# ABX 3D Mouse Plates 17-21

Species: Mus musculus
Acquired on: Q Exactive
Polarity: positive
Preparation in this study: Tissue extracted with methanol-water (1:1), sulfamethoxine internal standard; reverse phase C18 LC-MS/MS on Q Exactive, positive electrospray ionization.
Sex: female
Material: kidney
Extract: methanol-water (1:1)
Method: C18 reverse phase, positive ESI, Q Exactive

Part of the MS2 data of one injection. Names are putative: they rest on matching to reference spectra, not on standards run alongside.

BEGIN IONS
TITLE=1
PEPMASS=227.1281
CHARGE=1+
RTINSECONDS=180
227.1277 100 precursor
203.9378 4
189.1120 32 C9H17O4+ (C3H2 lost)
171.1017 10 C9H15O3+ (C3H4O lost)
153.0906 4 C9H13O2+ (C3H6O2 lost)
143.1067 2
135.0805 8 C9H11O+ (C3H8O3 lost)
126.0994 2
125.0960 53 C8H13O+
117.0695 2
109.1012 8 C8H13+
107.0854 13 C8H11+
97.1012 44 C7H13+
93.0698 6 C7H9+
83.0856 11 C6H11+
81.0699 8 C6H9+
79.0544 8 C6H7+
69.0702 4 C5H9+
67.0546 17 C5H7+
55.0547 14 C4H7+
55.0183 2
END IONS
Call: Composition C12H19O4+; not identified further. (p = 1.00)

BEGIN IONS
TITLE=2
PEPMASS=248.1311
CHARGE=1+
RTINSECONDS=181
248.1298 10 precursor
159.0839 100 C8H15OS+ (C3H7NO2 lost)
127.1117 42 C8H15O+
122.0270 55 C3H8NO2S+
109.1011 13 C8H13+
109.0649 10 C7H9O+
89.0056 3
81.0701 9 C6H9+
79.0546 3
76.0218 5 C2H6NS+
67.0546 9 C5H7+
57.0339 8 C3H5O+
END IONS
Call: Likely formula C11H21NO3S ([M+H]+, ion C11H22NO3S+). Class: Carboxylic acids and derivatives. (p = 0.97).
Structure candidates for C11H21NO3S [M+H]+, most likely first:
  CCCCCC(=O)CCSCC(N)C(=O)O (in silico): 16%
  none of these: 84%

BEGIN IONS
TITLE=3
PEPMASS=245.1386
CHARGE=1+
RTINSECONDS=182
245.1384 42 precursor
226.1440 4
200.1089 4
189.1122 71 C9H17O4+ (C3H4O lost)
171.1017 16 C9H15O3+ (C3H6O2 lost)
153.0909 4 C9H13O2+ (C3H8O3 lost)
143.1067 6
135.0804 14 C9H11O+
130.0863 6
125.0962 100 C8H13O+
121.1003 4 C9H13+
107.0856 20 C8H11+
102.0912 4
102.0548 6
97.1012 81 C7H13+
93.0703 4 C7H9+
86.0965 4
85.0284 3
84.0811 3
83.0856 23 C6H11+
79.0543 5 C6H7+
69.0700 5 C5H9+
69.0342 3 C4H5O+
67.0547 13 C5H7+
57.0339 17 C3H5O+
56.0500 3
55.0547 20 C4H7+
END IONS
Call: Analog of Diethyl 2-methyl-3-oxosuccinate (CCOC(=O)C(=O)C(C)C(=O)OCC); mass difference +42.0470, +C3H6. Likely C12H20O5, observed as [M+H]+. The link is tentative.

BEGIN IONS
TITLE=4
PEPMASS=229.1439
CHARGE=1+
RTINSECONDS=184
229.1437 34 precursor
186.1062 5
173.1180 21 C9H17O3+ (C3H4O lost)
155.1071 5 C9H15O2+ (C3H6O2 lost)
155.0856 5
127.0324 23
119.0855 6 C9H11+
110.1049 4
109.1013 100 C8H13+
91.0544 4
83.0857 4 C6H11+
81.0701 6 C6H9+
70.0656 4
67.0546 66 C5H7+
60.0813 3
57.0340 15 C3H5O+
END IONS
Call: Likely formula C12H20O4 ([M+H]+, ion C12H21O4+). (p = 0.93)

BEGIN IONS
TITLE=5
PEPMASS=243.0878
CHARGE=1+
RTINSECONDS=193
243.0877 100 precursor
217.0806 1
216.0770 17 C11H10N3O2+ (HCN lost)
200.0818 5 C11H10N3O+ (HNCO lost)
198.0661 3 C11H8N3O+ (CH3NO lost)
172.0870 19 C10H10N3+ (C2HNO2 lost)
END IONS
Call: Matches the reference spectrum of lumichrome. Formula C12H10N4O2, ion [M+H]+, structure c12nc3cc(C)c(C)cc3nc1c(=O)[nH]c(=O)[nH]2. Belongs to Organoheterocyclic compounds / Pteridines and derivatives.

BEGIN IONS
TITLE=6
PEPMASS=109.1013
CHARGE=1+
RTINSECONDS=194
109.1012 76 precursor
96.0094 5
90.9476 3
87.0041 46
81.0701 57 C6H9+ (C2H4 lost)
81.0336 5
79.0544 29 C6H7+ (C2H6 lost)
77.9989 7
72.9374 7
67.0546 100 C5H7+ (C3H6 lost)
65.0390 5 C5H5+ (C3H8 lost)
55.0547 7 C4H7+ (C4H6 lost)
53.0391 8 C4H5+ (C4H8 lost)
END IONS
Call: Composition C8H13+; not identified further. (p = 1.00)

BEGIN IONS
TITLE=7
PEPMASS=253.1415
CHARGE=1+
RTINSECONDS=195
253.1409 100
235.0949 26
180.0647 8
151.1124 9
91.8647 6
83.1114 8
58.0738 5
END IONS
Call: Unassigned.

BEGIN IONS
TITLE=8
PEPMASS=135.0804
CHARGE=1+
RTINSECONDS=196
135.0804 87 precursor
117.9597 7
117.0697 11 C9H9+ (H2O lost)
108.0523 4
107.0855 21 C8H11+ (CO lost)
107.0492 71 C7H7O+ (C2H4 lost)
95.0492 10 C6H7O+ (C3H4 lost)
93.0698 16 C7H9+ (C2H2O lost)
91.0542 14 C7H7+ (C2H4O lost)
90.9476 7
81.0336 21 C5H5O+ (C4H6 lost)
80.0575 3
79.0544 100 C6H7+ (C3H4O lost)
76.9329 6
72.9373 7
69.0336 3
67.0545 11 C5H7+ (C4H4O lost)
55.9349 11
55.0183 8 C3H3O+ (C6H8 lost)
53.0391 4 C4H5+ (C5H6O lost)
END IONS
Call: Composition C9H11O+; not identified further. (p = 1.00)

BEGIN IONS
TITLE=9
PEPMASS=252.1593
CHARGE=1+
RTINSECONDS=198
252.1591 85 precursor
229.0756 7
206.1540 37 C13H20NO+ (CH2O2 lost)
177.1275 75 C12H17O+ (C2H5NO2 lost)
149.1324 93 C11H17+
135.1169 100 C10H15+
133.1010 29 C10H13+
121.1011 5 C9H13+
107.0854 38 C8H11+
93.0700 67 C7H9+
91.0543 7
81.0701 8 C6H9+
79.0545 30 C6H7+
76.0395 74 C2H6NO2+
69.0705 5
67.0546 5 C5H7+
END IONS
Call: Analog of *N=CC(=O)O with * = one 8:1 acyl chain; mass difference +54.0470, +C4H6. That gives C14H21NO3 ([M+H]+). The scaffold is a hypothesis.

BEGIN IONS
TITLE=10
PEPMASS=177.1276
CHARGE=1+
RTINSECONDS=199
177.1271 92 precursor
172.9521 10
164.9902 5
159.1170 22 C12H15+ (H2O lost)
159.0802 8
153.9371 6
149.1325 11 C11H17+ (CO lost)
149.0963 21 C10H13O+ (C2H4 lost)
149.0598 6
146.9617 6
135.0806 30 C9H11O+ (C3H6 lost)
133.1009 18 C10H13+ (C2H4O lost)
131.0854 39 C10H11+ (C2H6O lost)
121.0647 25 C8H9O+ (C4H8 lost)
119.0858 18 C9H11+ (C3H6O lost)
119.0491 22 C8H7O+ (C4H10 lost)
117.0699 100 C9H9+ (C3H8O lost)
107.0856 25 C8H11+ (C4H6O lost)
107.0492 23 C7H7O+ (C5H10 lost)
105.0699 21 C8H9+ (C4H8O lost)
103.0542 11 C8H7+ (C4H10O lost)
93.0700 26 C7H9+ (C5H8O lost)
91.0545 33 C7H7+ (C5H10O lost)
81.0700 11 C6H9+ (C6H8O lost)
81.0336 9 C5H5O+ (C7H12 lost)
79.0545 26 C6H7+ (C6H10O lost)
67.0545 6 C5H7+
55.0184 7 C3H3O+
END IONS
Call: Composition C12H17O+; not identified further. (p = 1.00) Possibly an in-source product of 9.

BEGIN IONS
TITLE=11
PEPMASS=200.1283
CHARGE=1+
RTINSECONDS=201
200.1279 45 precursor
177.9561 5
176.9823 5
158.1178 17 C8H16NO2+ (C2H2O lost)
155.0852 5
154.1227 100 C9H16NO+ (CH2O2 lost)
143.0851 4
136.1119 5 C9H14N+ (CH2O2 + H2O lost)
135.9459 4
131.0849 3
128.9506 12
117.9595 4
112.1122 28 C7H14N+ (C3H4O3 lost)
100.0758 6 C5H10NO+
96.0807 6 C6H10N+
74.0966 24 C4H12N+
72.0811 5 C4H10N+
END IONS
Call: Likely formula C10H17NO3 ([M+H]+, ion C10H18NO3+). Class: Carboxylic acids and derivatives. (p = 0.96).
Structure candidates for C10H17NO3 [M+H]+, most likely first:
  CC(=O)CC(C)=NC(C(=O)O)C(C)C (in silico): 15%
  none of these: 85%

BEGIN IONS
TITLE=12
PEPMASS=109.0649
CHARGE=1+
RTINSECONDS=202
109.0648 56 precursor
87.0041 26
82.0733 3
81.0701 100 C6H9+ (CO lost)
81.0337 5 C5H5O+ (C2H4 lost)
79.0544 43 C6H7+ (CH2O lost)
77.9989 5
67.0546 41 C5H7+ (C2H2O lost)
55.0546 3
53.0391 6 C4H5+ (C3H4O lost)
END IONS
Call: Likely formula C7H8O ([M+H]+, ion C7H9O+). (p = 0.96).
Structure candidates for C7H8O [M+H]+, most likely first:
  2-Allylfuran, C=CCc1ccco1: 6%
  3-prop-2-enylfuran, C=CCc1ccoc1: 4%
  none of these: 90%

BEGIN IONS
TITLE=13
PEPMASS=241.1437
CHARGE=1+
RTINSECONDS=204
241.1422 31 precursor
181.0485 5
167.1069 7 C10H15O2+ (C3H6O2 lost)
149.0969 7 C10H13O+ (C3H8O3 lost)
139.1119 26 C9H15O+
131.0859 13 C10H11+
121.1012 100 C9H13+
107.0856 6 C8H11+
105.0702 4
95.0855 21 C7H11+
93.0699 96 C7H9+
91.0546 4
83.0858 31 C6H11+
83.0495 12 C5H7O+
81.0703 6 C6H9+
79.0544 54 C6H7+
71.0131 5 C3H3O2+
69.0704 6 C5H9+
67.0549 15 C5H7+
57.0340 90 C3H5O+
55.0549 5 C4H7+
END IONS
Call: Composition C13H21O4+; not identified further. (p = 0.99)

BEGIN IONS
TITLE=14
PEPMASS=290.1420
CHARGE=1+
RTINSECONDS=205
290.1420 100 precursor
273.1150 37 C13H21O4S+ (NH3 lost)
258.1161 13 C12H20NO3S+ (CH4O lost)
244.1376 19 C12H22NO2S+ (CH2O2 lost)
230.1215 13 C11H20NO2S+ (C2H4O2 lost)
212.1103 34 C11H18NOS+ (C2H6O3 lost)
195.0836 10 C11H15OS+ (C2H9NO3 lost)
186.1487 17 C10H20NO2+
169.0683 16 C9H13OS+
154.1224 23 C9H16NO+
151.0577 21 C9H11S+
141.0734 4 C8H13S+
137.0966 4 C9H13O+
135.0804 24 C9H11O+
132.0114 23 C4H6NO2S+
117.0697 5 C9H9+
109.1014 13 C8H13+
107.0854 14 C8H11+
97.0108 14 C5H5S+
95.0854 5 C7H11+
93.0697 18 C7H9+
91.0541 9 C7H7+
86.9899 5 C3H3OS+
86.0059 14 C3H4NS+
76.0218 15 C2H6NS+
69.0704 4 C5H9+
67.0546 9 C5H7+
56.0499 11 C3H6N+
END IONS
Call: Likely formula C13H23NO4S ([M+H]+, ion C13H24NO4S+). (p = 0.98).
Structure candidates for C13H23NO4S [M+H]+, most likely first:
  COC(=O)CCCCCCCC1NC(C(=O)O)CS1 (in silico): 19%
  none of these: 81%

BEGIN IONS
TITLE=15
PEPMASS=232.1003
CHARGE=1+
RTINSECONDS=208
232.1002 100 precursor
214.0897 35 C10H16NO2S+ (H2O lost)
204.1052 24 C9H18NO2S+ (CO lost)
188.1439 4
187.0787 26 C9H15O2S+ (CH3NO lost)
186.0946 26 C9H16NOS+ (CH2O2 lost)
168.0842 34 C9H14NS+ (CH2O2 + H2O lost)
160.0794 2 C7H14NOS+ (C3H4O2 lost)
158.0994 7 C8H16NS+ (C2H2O3 lost)
158.0271 5 C6H8NO2S+ (C4H10O lost)
146.0270 2 C5H8NO2S+ (C5H10O lost)
140.1069 44 C8H14NO+ (C2H4O2S lost)
132.0114 28 C4H6NO2S+
128.1068 5 C7H14NO+
112.0214 9 C5H6NS+
110.0964 27 C7H12N+
105.0004 16 C3H5O2S+
100.1120 10 C6H14N+
100.0214 5 C4H6NS+
93.0698 4 C7H9+
86.9900 16 C3H3OS+
86.0060 37 C3H4NS+
83.0856 15 C6H11+
81.0701 8 C6H9+
76.0217 4 C2H6NS+
69.0701 5 C5H9+
58.9955 17 C2H3S+
55.0546 5 C4H7+
END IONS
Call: Tentative composition C10H18NO3S+. (p = 0.66).
Structure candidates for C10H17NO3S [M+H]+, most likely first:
  CCCCCC(=O)C1NC(C(=O)O)CS1 (in silico): 17%
  none of these: 83%

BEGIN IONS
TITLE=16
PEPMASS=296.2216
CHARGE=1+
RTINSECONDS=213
296.2215 66 precursor
278.2142 4
236.2008 7 C15H26NO+ (C2H4O2 lost)
235.1887 8
234.1852 100 C15H24NO+ (C2H6O2 lost)
124.0756 36 C7H10NO+
122.0600 12 C7H8NO+
END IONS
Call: Tentative composition C17H30NO3+. (p = 0.83)

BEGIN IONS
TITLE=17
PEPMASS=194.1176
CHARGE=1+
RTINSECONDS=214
194.1174 100 precursor
167.1434 3
148.9769 7
135.1169 2
135.0440 64 C8H7O2+ (C3H9N lost)
133.1010 8 C10H13+ (CH3NO2 lost)
133.0650 3
130.9664 3
121.0650 3 C8H9O+ (C3H7NO lost)
119.0857 3 C9H11+ (C2H5NO2 lost)
112.9783 2
107.0856 2
107.0492 7 C7H7O+ (C4H9NO lost)
105.0699 6 C8H9+ (C3H7NO2 lost)
97.0648 5 C6H9O+ (C5H7NO lost)
95.0856 2
95.0491 6 C6H7O+ (C5H9NO lost)
93.0699 6 C7H9+
81.0701 2
81.0337 6 C5H5O+
79.0544 7 C6H7+
71.9520 3
69.0703 2
58.0656 21 C3H8N+
END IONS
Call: Composition C11H16NO2+; not identified further. (p = 1.00).
Structure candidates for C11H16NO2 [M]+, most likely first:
  (4-carboxyphenyl)methyl-trimethylazanium, C[N+](C)(C)Cc1ccc(C(=O)O)cc1: 30%
  none of these: 70%

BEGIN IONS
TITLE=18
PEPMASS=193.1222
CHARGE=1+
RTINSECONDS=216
193.1222 56 precursor
175.1118 14 C12H15O+ (H2O lost)
165.1276 8 C11H17O+ (CO lost)
157.1011 7 C12H13+ (2 H2O lost)
149.0959 19 C10H13O+ (C2H4O lost)
147.1170 16 C11H15+ (CH2O2 lost)
147.0805 8 C10H11O+ (C2H6O lost)
137.0600 6 C8H9O2+ (C4H8 lost)
135.0806 6 C9H11O+ (C3H6O lost)
135.0440 100 C8H7O2+ (C4H10 lost)
133.1013 49 C10H13+ (C2H4O2 lost)
133.0646 44 C9H9O+ (C3H8O lost)
131.0852 10 C10H11+ (C2H6O2 lost)
129.0702 7 C10H9+ (C2H8O2 lost)
119.0855 21 C9H11+ (C3H6O2 lost)
110.9751 16
109.0646 9 C7H9O+ (C5H8O lost)
107.0491 18 C7H7O+ (C5H10O lost)
105.0699 42 C8H9+ (C4H8O2 lost)
95.0492 39 C6H7O+ (C6H10O lost)
93.0698 15 C7H9+
91.0545 30 C7H7+
81.0700 25 C6H9+
81.0336 49 C5H5O+
79.0545 18 C6H7+
67.0545 7 C5H7+
58.0655 28
55.0546 9 C4H7+
END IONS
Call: Composition C12H17O2+; not identified further. (p = 0.98).
Structure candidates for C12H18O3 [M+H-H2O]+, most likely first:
  2-furan-octanoic acid, O=C(O)CCCCCCCc1ccco1: 46%
  Jasmonic acid, CCC=CCC1C(=O)CCC1CC(=O)O: 5%
  none of these: 49%

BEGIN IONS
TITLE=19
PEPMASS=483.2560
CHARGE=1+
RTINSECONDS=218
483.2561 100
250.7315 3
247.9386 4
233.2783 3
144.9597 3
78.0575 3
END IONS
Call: Unassigned.

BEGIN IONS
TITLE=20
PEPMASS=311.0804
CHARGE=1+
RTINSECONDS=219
311.0804 100 precursor
245.1031 18 C12H13N4O2+ (H2O2S lost)
236.0334 3
230.0797 3
218.0232 14 C6H8N3O4S+ (*S(=O)(=O)Nc1cc(OC)nc(OC)n1)
173.0584 4
157.0809 3
156.0768 88 C6H10N3O2+ (*Nc1cc(OC)nc(OC)n1)
156.0114 68 C6H6NO2S+ (*S(=O)(=O)c1ccc(N)cc1)
155.0689 5
154.0612 3 C6H8N3O2+ (*Nc1cc(OC)nc(OC)n1)
108.0444 40 C6H6NO+
92.0495 5 C6H6N+ (*c1ccc(N)cc1)
68.0498 7
END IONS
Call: Putatively Sulfadimethoxine (C12H14N4O4S, [M+H]+): Nc1ccc(S(=O)(=O)Nc2cc(OC)nc(OC)n2)cc1 Regioisomers cannot be ruled out by MS2. Compound class: Benzene and substituted derivatives.
